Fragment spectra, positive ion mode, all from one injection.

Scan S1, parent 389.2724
133.1014 32 [C10H13+]
143.0869 24 [C11H11+]
145.1026 35 [C11H13+]
157.1014 29 [C12H13+]
175.1125 26 [C12H15O+]
183.1184 25 [C14H15+]
197.1333 29 [C15H17+]
209.1337 35 [C16H17+]
211.1493 32 [C16H19+]
225.1656 31 [C17H21+]
227.1442 32 [C16H19O+]
243.1398 25 [C16H19O2+]
245.1550 29 [C16H21O2+]
271.1716 25 [C18H23O2+]
317.2286 40 [C24H29+]
335.2397 88 [C24H31O+]
353.2500 100 [C24H33O2+]
371.2609 29 [C24H35O3+]
Which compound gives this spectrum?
The ion is C24H37O4+. Class: Steroids and steroid derivatives. Estimated probability 1.00. Retention 400 s.

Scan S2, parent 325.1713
109.0447 100 [C7H6F+ fluorobenzyl]
110.0486 13
116.0493 15
156.0797 10 [C11H10N+]
166.0646 22
221.0630 18
222.0699 8 [C15H9FN+]
227.0727 15
234.0710 49
235.0827 7
238.0650 9 [C15H9FNO+ from *C1(c2ccc(F)cc2)OCc2cc(C#N)ccc21]
242.0956 13 [C15H13FNO+]
247.0794 29
250.1018 7 [C17H13FN+]
262.1020 84 [C18H13FN+]
263.1057 17
307.1587 8 [C20H20FN2+]
325.1706 46 [C20H22FN2O+ precursor]
Which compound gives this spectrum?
[M+H]+ of Citalopram (C20H21FN2O); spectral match. CN(C)CCCC1(c2ccc(F)cc2)OCc2cc(C#N)ccc21. Class: Benzene and substituted derivatives. Retention 323 s.

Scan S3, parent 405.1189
211.0245 5 [C9H7O6+]
329.0647 6 [C17H13O7+]
332.0528 4
347.0756 5 [C17H15O8+]
357.0591 9 [C18H13O8+]
360.0473 9
375.0706 100 [C18H15O9+]
376.0737 19
377.0755 4
390.0956 16
405.1187 29 [C20H21O9+ precursor]
Which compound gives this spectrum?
Ion C20H21O9+, likely [M+H]+ of C20H20O9; structure open. Class: Flavonoids. Estimated probability 0.95. Retention 345 s.

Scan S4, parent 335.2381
156.0890 7
169.1016 13 [C13H13+]
179.0866 8 [C14H11+]
181.1014 12 [C14H13+]
183.1173 24 [C14H15+]
194.1086 11
197.1320 14 [C15H17+]
199.1485 8 [C15H19+]
207.1173 8 [C16H15+]
209.1326 100 [C16H17+]
210.1366 11
211.1469 8 [C16H19+]
223.1501 12 [C17H19+]
227.1425 38 [C16H19O+]
237.1629 10 [C18H21+]
253.1595 9 [C18H21O+]
263.1791 13 [C20H23+]
317.2277 11 [C24H29+]
Annotation?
The ion is C24H31O+. Estimated probability 0.90. Retention 396 s.

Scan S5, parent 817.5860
159.1156 4 [C12H15+]
161.1316 5 [C12H17+]
245.1525 11 [C16H21O2+]
247.1683 17 [C16H23O2+]
259.1681 5 [C17H23O2+]
261.1839 5 [C17H25O2+]
319.2404 8 [C24H31+]
337.2517 38 [C24H33O+]
338.2545 8
355.2657 100 [C24H35O2+]
355.8803 5
356.2662 86
357.2680 9
373.2756 99 [C24H37O3+]
373.9067 4
374.2769 75
375.2783 10
391.2825 7 [C24H39O4+]
Identity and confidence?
The ion is C48H81O10+. Class: Steroids and steroid derivatives. Estimated probability 1.00. Retention 388 s.
Structure candidates for C24H40O5 [2M+H]+, most likely first: cholic acid, CC(CCC(=O)O)C1CCC2C3C(O)CC4CC(O)CCC4(C)C3CC(O)C12C, p=0.30; other, p=0.70

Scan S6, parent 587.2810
297.1185 9 [C12H17N4O5+]
331.1655 9
343.1615 27
344.1713 17
346.1885 12 [C22H24N3O+]
360.2031 25
361.2050 7
390.1769 14
404.1917 31
405.1946 9
419.2156 19
420.2154 7
445.1937 10 [C30H25N2O2+]
462.1976 100 [C26H28N3O5+]
463.2036 86 [C30H27N2O3+]
464.2103 36 [C27H30NO6+]
465.2152 7
587.2789 25 [C33H39N4O6+ precursor]
Identity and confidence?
Ion C33H39N4O6+, likely [M+H]+ of C33H38N4O6; structure open. Class: Tetrapyrroles and derivatives. Estimated probability 0.91. Retention 375 s.
Structure candidates for C33H38N4O6 [M+H]+, most likely first: C=CC1=C(C)C(=O)NC1=CC1=NC(=Cc2[nH]c(CC3NC(=O)C(CC)=C3C)c(C)c2CCC(=O)O)C(CCC(=O)O)=C1C (in silico), p=0.12; other, p=0.88

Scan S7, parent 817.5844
161.1312 5 [C12H17+]
213.1621 5 [C16H21+]
245.1522 11 [C16H21O2+]
247.1679 21 [C16H23O2+]
259.1674 5 [C17H23O2+]
261.1830 5 [C17H25O2+]
319.2400 9 [C24H31+]
337.2512 39 [C24H33O+]
338.2537 10
355.2657 100 [C24H35O2+]
355.8801 5
356.2659 88
357.2682 9
373.2755 100 [C24H37O3+]
373.9066 5
374.2766 79
375.2779 12
391.2822 8 [C24H39O4+]
What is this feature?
The ion is C48H81O10+. Class: Steroids and steroid derivatives. Estimated probability 1.00. Retention 386 s.
Structure candidates for C24H40O5 [2M+H]+, most likely first: cholic acid, CC(CCC(=O)O)C1CCC2C3C(O)CC4CC(O)CCC4(C)C3CC(O)C12C, p=0.30; other, p=0.70

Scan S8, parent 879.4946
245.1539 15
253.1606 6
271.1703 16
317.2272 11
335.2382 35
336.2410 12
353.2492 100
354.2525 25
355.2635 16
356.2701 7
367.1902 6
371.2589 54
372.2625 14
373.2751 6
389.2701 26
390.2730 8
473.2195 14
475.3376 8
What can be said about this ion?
Unassigned. Retention 397 s.

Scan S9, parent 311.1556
109.0449 100 [C7H6F+]
110.0483 6
116.0490 18
166.0644 16
221.0637 14
222.0703 9 [C15H9FN+]
227.0715 14
234.0711 48 [C16H9FN+]
235.0776 14
238.0648 7 [C15H9FNO+]
242.0947 14 [C15H13FNO+]
246.0718 6
247.0787 36
248.0811 7
262.1020 65 [C18H13FN+]
263.1047 10
293.1445 17 [C19H18FN2+]
311.1552 10 [C19H20FN2O+ precursor]
Which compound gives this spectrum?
Tentative: N-desmethyl-citalopram (C19H19FN2O, [M+H]+), CNCCCC1(c2ccc(F)cc2)OCc2cc(C#N)ccc21, or a close isomer. Retention 317 s.

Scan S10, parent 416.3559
107.0858 4 [C8H11+]
126.1286 6 [C8H16N+]
133.0997 4
147.1178 7 [C11H15+]
159.1200 5
161.1339 24 [C12H17+]
162.1357 5
171.1181 3
173.1338 3
216.1084 5
230.1241 4
255.2132 16 [C19H27+]
256.2165 4
273.2227 18 [C19H29O+]
274.2272 5
398.3438 18 [C27H44NO+]
399.3448 3
416.3553 100 [C27H46NO2+ precursor]
Best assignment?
Formula C27H45NO2, ion [M+H]+. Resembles Tomatidine (CC1CCC2(NC1)OC1CC3C4CCC5CC(O)CCC5(C)C4CCC3(C)C1C2C) but not peak for peak; possibly an isomer. Class: Lipids and lipid-like molecules / Steroids and steroid derivatives. Retention 408 s.

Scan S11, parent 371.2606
119.0864 24 [C9H11+]
143.0854 22 [C11H11+]
145.1017 32 [C11H13+]
147.1170 32 [C11H15+]
157.1010 36 [C12H13+]
159.1173 54 [C12H15+]
169.0995 30 [C13H13+]
197.1331 41 [C15H17+]
199.1492 24 [C15H19+]
211.1492 38 [C16H19+]
227.1425 26 [C16H19O+]
237.1629 28 [C18H21+]
241.1569 22 [C17H21O+]
281.1905 25 [C20H25O+]
335.2378 53 [C24H31O+]
353.2473 100 [C24H33O2+]
355.2666 39
371.2601 25 [C24H35O3+ precursor]
What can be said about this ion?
The ion is C24H35O3+. Class: Steroids and steroid derivatives. May be an in-source fragment. Estimated probability 1.00. Retention 399 s.

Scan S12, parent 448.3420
128.0706 16 [C6H10NO2+]
430.3326 100 [C27H44NO3+]
431.3348 28
432.3371 5
Identity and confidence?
The ion is C27H46NO4+. Class: Steroids and steroid derivatives. Estimated probability 1.00. Retention 328 s.

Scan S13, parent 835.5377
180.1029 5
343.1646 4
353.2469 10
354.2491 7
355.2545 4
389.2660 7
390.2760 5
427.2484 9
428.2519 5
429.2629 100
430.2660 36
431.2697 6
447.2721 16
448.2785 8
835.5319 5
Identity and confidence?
The ion is C48H76NaO10+. Class: Steroids and steroid derivatives. Estimated probability 0.97. Retention 398 s.

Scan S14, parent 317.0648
153.0182 35 [C7H5O4+]
201.0531 9 [C12H9O3+]
217.0488 8 [C12H9O4+]
218.0544 4
227.1140 6
228.0390 6
229.0503 15 [C13H9O4+]
245.0448 5 [C13H9O5+]
246.0521 14
255.1113 6
257.0442 12 [C14H9O5+]
258.0497 5
273.0396 12 [C14H9O6+]
274.0476 24
285.0384 21 [C15H9O6+]
302.0411 66
303.0441 12
317.0650 100 [C16H13O7+ precursor]
What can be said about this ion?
The ion is C16H13O7+. Class: Flavonoids. Estimated probability 1.00. Retention 365 s.

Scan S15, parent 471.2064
95.0134 12 [C5H3O2+]
105.0704 15 [C8H9+]
133.0657 11 [C9H9O+]
161.0608 100 [C10H9O2+]
162.0642 10
175.0764 12 [C11H11O2+]
175.1133 9 [C12H15O+]
187.0763 10 [C12H11O2+]
197.0970 10 [C14H13O+]
201.0918 9 [C13H13O2+]
205.0511 14 [C11H9O4+]
213.0930 16 [C14H13O2+]
339.1977 9 [C22H27O3+]
367.1921 11 [C23H27O4+]
425.1992 63 [C25H29O6+]
426.2013 17
427.2115 8 [C25H31O6+]
471.2052 11 [C26H31O8+ precursor]
Annotation?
[M+H]+ of C26H30O8: Limonin, CC1(C)OC2CC(=O)OCC23C1CC(=O)C1(C)C3CCC2(C)C(c3ccoc3)OC(=O)C3OC321, or an isomer much like it. Estimated probability 0.98. Retention 406 s.
Structure candidates for C26H30O8 [M+H]+, most likely first: Limonin, CC1(C)OC2CC(=O)OCC23C1CC(=O)C1(C)C3CCC2(C)C(c3ccoc3)OC(=O)C3OC321, p=0.47; other, p=0.53

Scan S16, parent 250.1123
134.0467 44 [C5H4N5+]
135.0495 5
165.0227 21 [C6H5N4S+]
167.0253 8
182.0500 100 [C6H8N5S+]
183.0522 12
184.0459 6
194.0500 8 [C7H8N5S+]
250.1116 7 [C11H16N5S+ precursor]
Best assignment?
Ion C11H16N5S+, likely [M+H]+ of C11H15N5S; structure open. Class: Imidazopyrimidines. Estimated probability 0.97. Retention 344 s.
Structure candidates for C11H15N5S [M+H]+, most likely first: N-(3-methylbut-2-enyl)-2-methylsulfanyl-7H-purin-6-amine, CSc1nc(NCC=C(C)C)c2[nH]cnc2n1, p=0.34; other, p=0.66

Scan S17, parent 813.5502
335.2353 18 [C24H31O+]
336.2379 5
353.2465 63 [C24H33O2+]
354.2487 17
371.2580 100 [C24H35O3+]
372.2598 31
373.2624 4
389.2683 92 [C24H37O4+]
390.2701 30
407.2783 36 [C24H39O5+]
408.2799 10
Best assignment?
The ion is C48H77O10+. Class: Steroids and steroid derivatives. Estimated probability 1.00. Retention 369 s.

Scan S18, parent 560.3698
126.1030 6 [C6H12N3+]
153.0647 6 [C7H9N2O2+]
162.1111 8 [C7H16NO3+]
166.0876 7 [C9H12NO2+]
170.0921 19 [C7H12N3O2+]
177.0544 5 [C10H9O3+]
180.1012 9 [C10H14NO2+]
301.1551 6
462.3459 6 [C30H44N3O+]
506.3378 49 [C31H44N3O3+]
507.3389 17
508.3415 6
524.3483 53 [C31H46N3O4+]
525.3512 21
526.3512 7
542.3571 57 [C31H48N3O5+]
543.3613 21
560.3693 100 [C31H50N3O6+ precursor]
Best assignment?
Ion C31H50N3O6+, likely [M+H]+ of C31H49N3O6; structure open. Class: Steroids and steroid derivatives. Estimated probability 0.94. Retention 340 s.
Structure candidates for C31H49N3O6 [M+H]+, most likely first: CC(CCC(=O)NC(Cc1cncn1C)C(=O)O)C1CCC2C3C(O)CC4CC(O)CCC4(C)C3CC(O)C12C (in silico), p=0.22; other, p=0.78

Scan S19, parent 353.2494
143.0861 92 [C11H11+]
145.1011 92 [C11H13+]
155.0851 36 [C12H11+]
157.1013 74 [C12H13+]
169.1014 58 [C13H13+]
171.1173 40 [C13H15+]
183.1168 53 [C14H15+]
185.1327 65 [C14H17+]
196.1246 42
199.1487 37 [C15H19+]
209.1331 73 [C16H17+]
225.1633 52 [C17H21+]
227.1434 45 [C16H19O+]
235.1488 100 [C18H19+]
245.1535 70 [C16H21O2+]
253.1583 52 [C18H21O+]
271.1702 50 [C18H23O2+]
297.1851 47 [C20H25O2+]
Identity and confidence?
The ion is C24H33O2+. Class: Steroids and steroid derivatives. Estimated probability 1.00. Retention 395 s.

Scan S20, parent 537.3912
130.0862 16 [C6H12NO2+ from *C(CCCCN)C(=O)O]
147.1129 23 [C6H15N2O2+ from *NC(CCCCN)C(=O)O]
227.1425 5 [C16H19O+]
229.1558 16
241.1961 5 [C18H25+]
319.2416 12
337.2532 26
338.2553 10
420.3257 16 [C29H42NO+]
421.3299 6
483.3585 100 [C30H47N2O3+]
484.3608 30
485.3628 6
501.3689 36 [C30H49N2O4+]
502.3735 13
519.3795 20 [C30H51N2O5+]
520.3824 7
537.3907 60 [C30H53N2O6+ precursor]
Best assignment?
Putatively Lys-CA (C30H52N2O6, [M+H]+): C1C(O)C2C(CC(O)C3(C)C(C(C)CCC(=O)NC(CCCCN)C(=O)O)CCC23)C2(C)CCC(O)CC12. Retention 348 s.

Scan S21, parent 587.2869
343.1699 100 [C24H23O2+]
343.7747 7
344.1698 61
464.2184 24
465.2253 20
466.2329 14
467.2412 11
Best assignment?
Ion C33H39N4O6+, likely [M+H]+ of C33H38N4O6; structure open. Class: Tetrapyrroles and derivatives. Estimated probability 0.96. Retention 325 s.
Structure candidates for C33H38N4O6 [M+H]+, most likely first: C=CC1=C(C)C(Cc2[nH]c(C=C3N=C(CC4NC(=O)C(C)=C4C=C)C(C)=C3CCC(=O)O)c(CCC(=O)O)c2C)NC1=O (in silico), p=0.13; other, p=0.87

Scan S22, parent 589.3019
299.1381 9
301.1537 9
333.1827 8
343.1653 66
344.1670 12
346.1911 13 [C22H24N3O+]
348.2057 24 [C22H26N3O+]
349.2089 7
392.1956 16
405.2026 9
406.2103 17 [C24H28N3O3+]
421.2364 20
422.2379 8
464.2165 100
465.2233 91 [C28H33O6+]
466.2304 58 [C26H32N3O5+]
467.2368 30
589.3003 27 [C33H41N4O6+ precursor]
Best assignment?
Ion C33H41N4O6+, likely [M+H]+ of C33H40N4O6; structure open. Class: Tetrapyrroles and derivatives. Estimated probability 0.98. Retention 364 s.
Structure candidates for C33H40N4O6 [M+H]+, most likely first: C=CC1=C(C)C(CC2=NC(=Cc3[nH]c(CC4NC(=O)C(C)=C4CC)c(C)c3CCC(=O)O)C(CCC(=O)O)=C2C)NC1=O, p=0.50; other, p=0.50

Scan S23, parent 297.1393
109.0448 100 [C7H6F+ fluorobenzyl]
116.0493 22
166.0654 23
183.0923 17
221.0633 27
222.0705 11 [C15H9FN+]
227.0718 24
234.0704 58 [C16H9FN+]
235.0770 11
240.0812 11 [C15H11FNO+ from *C1(c2ccc(F)cc2)OCc2cc(C#N)ccc21]
242.0940 14
246.0731 10
247.0784 50
248.0823 9
260.0875 9
262.1022 83 [C18H13FN+]
263.1058 14
279.1294 18 [C18H16FN2+]
Best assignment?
Neutral formula C18H17FN2O ([M+H]+); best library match Didesmethyl-citalopram, SMILES N#Cc1ccc2c(c1)COC2(CCCN)c1ccc(F)cc1. Retention 312 s.

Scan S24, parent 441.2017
117.0335 7 [C8H5O+]
145.0285 30 [C9H5O2+]
149.0594 5 [C9H9O2+]
177.0544 100 [C10H9O3+]
178.0577 11
265.1543 12 [C14H21N2O3+]
What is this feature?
Tentative: Diferuloyl putrescine (C24H28N2O6, [M+H]+), COc1cc(C=CC(=O)NCCCCNC(=O)C=Cc2ccc(O)c(OC)c2)ccc1O, or a close isomer. Belongs to Phenols. Retention 315 s.

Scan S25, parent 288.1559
115.0527 13 [C9H7+]
137.0580 33 [C8H9O2+]
143.0472 15 [C10H7O+]
144.0533 4
147.0780 4
152.1053 6 [C9H14NO+]
160.0503 12
161.0562 11
171.0420 21 [C11H7O2+]
175.0736 12 [C11H11O2+]
188.0441 11
203.0677 100 [C12H11O3+]
204.0703 13
288.1556 9 [C17H22NO3+ precursor]
Which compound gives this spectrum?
The ion is C17H22NO3+. Class: Phenols. Estimated probability 1.00. Retention 382 s.

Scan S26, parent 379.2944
135.0802 19 [C9H11O+]
147.0796 48 [C10H11O+]
151.0745 20 [C9H11O2+]
157.1004 20 [C12H13+]
161.0959 19 [C11H13O+]
163.0746 45 [C10H11O2+]
171.1155 20 [C13H15+]
175.0749 44 [C11H11O2+]
175.1104 27 [C12H15O+]
185.0943 20 [C13H13O+]
203.1059 21 [C13H15O2+]
227.1785 18
245.1888 35 [C17H25O+]
273.1840 30
290.2092 18 [C18H28NO2+]
344.2569 100 [C22H34NO2+]
345.2596 21
361.2829 79 [C22H37N2O2+]
Annotation?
Tentative composition C22H39N2O3+. Estimated probability 0.54. Retention 389 s.

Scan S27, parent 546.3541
110.0708 33 [C5H8N3+ histidine immonium]
156.0766 100 [C6H10N3O2+ from *NC(Cc1c[nH]cn1)C(=O)O]
157.0787 6
274.1427 14
319.2411 6
337.2521 14 [C24H33O+]
421.2343 6
446.3137 5 [C29H40N3O+]
492.3210 34 [C30H42N3O3+]
493.3230 15
510.3323 32 [C30H44N3O4+]
511.3354 13
528.3425 29 [C30H46N3O5+]
529.3457 11
546.3536 70 [C30H48N3O6+ precursor]
Annotation?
Putatively His-CA (C30H47N3O6, [M+H]+): CC(CCC(=O)NC(Cc1c[nH]cn1)C(=O)O)C1CCC2C3C(O)CC4CC(O)CCC4(C)C3CC(O)C12C. Retention 337 s.

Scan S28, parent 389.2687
107.0857 14 [C8H11+]
143.0848 18 [C11H11+]
145.1012 21 [C11H13+]
147.1180 17 [C11H15+]
157.1008 37 [C12H13+]
159.1169 29 [C12H15+]
171.1163 15 [C13H15+]
173.0946 15 [C12H13O+]
173.1330 22 [C13H17+]
197.1317 38 [C15H17+]
211.1471 15 [C16H19+]
215.1431 18 [C15H19O+]
230.1214 15
253.1960 14 [C19H25+]
335.2359 42 [C24H31O+]
353.2480 100 [C24H33O2+]
354.2504 19
371.2576 44 [C24H35O3+]
Best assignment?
The ion is C24H37O4+. Class: Steroids and steroid derivatives. Estimated probability 0.97. Retention 347 s.

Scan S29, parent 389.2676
145.1000 20 [C11H13+]
157.1006 18 [C12H13+]
159.1157 25 [C12H15+]
173.1316 16 [C13H17+]
185.1312 15 [C14H17+]
199.1461 17 [C15H19+]
211.1468 18 [C16H19+]
227.1416 33 [C16H19O+]
229.1574 23 [C16H21O+]
241.1573 15 [C17H21O+]
245.1522 19 [C16H21O2+]
259.1678 15 [C17H23O2+]
317.2238 15 [C24H29+]
335.2348 55 [C24H31O+]
353.2459 100 [C24H33O2+]
354.2486 22
371.2558 64 [C24H35O3+]
389.2662 15 [C24H37O4+ precursor]
Best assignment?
The ion is C24H37O4+. Class: Steroids and steroid derivatives. Estimated probability 1.00. Retention 367 s.

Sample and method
Listed for the study as a whole: Homo sapiens, Rattus norvegicus
Acquired on: maXis
Preparation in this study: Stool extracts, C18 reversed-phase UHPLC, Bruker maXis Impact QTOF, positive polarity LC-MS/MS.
Material: stool
Method: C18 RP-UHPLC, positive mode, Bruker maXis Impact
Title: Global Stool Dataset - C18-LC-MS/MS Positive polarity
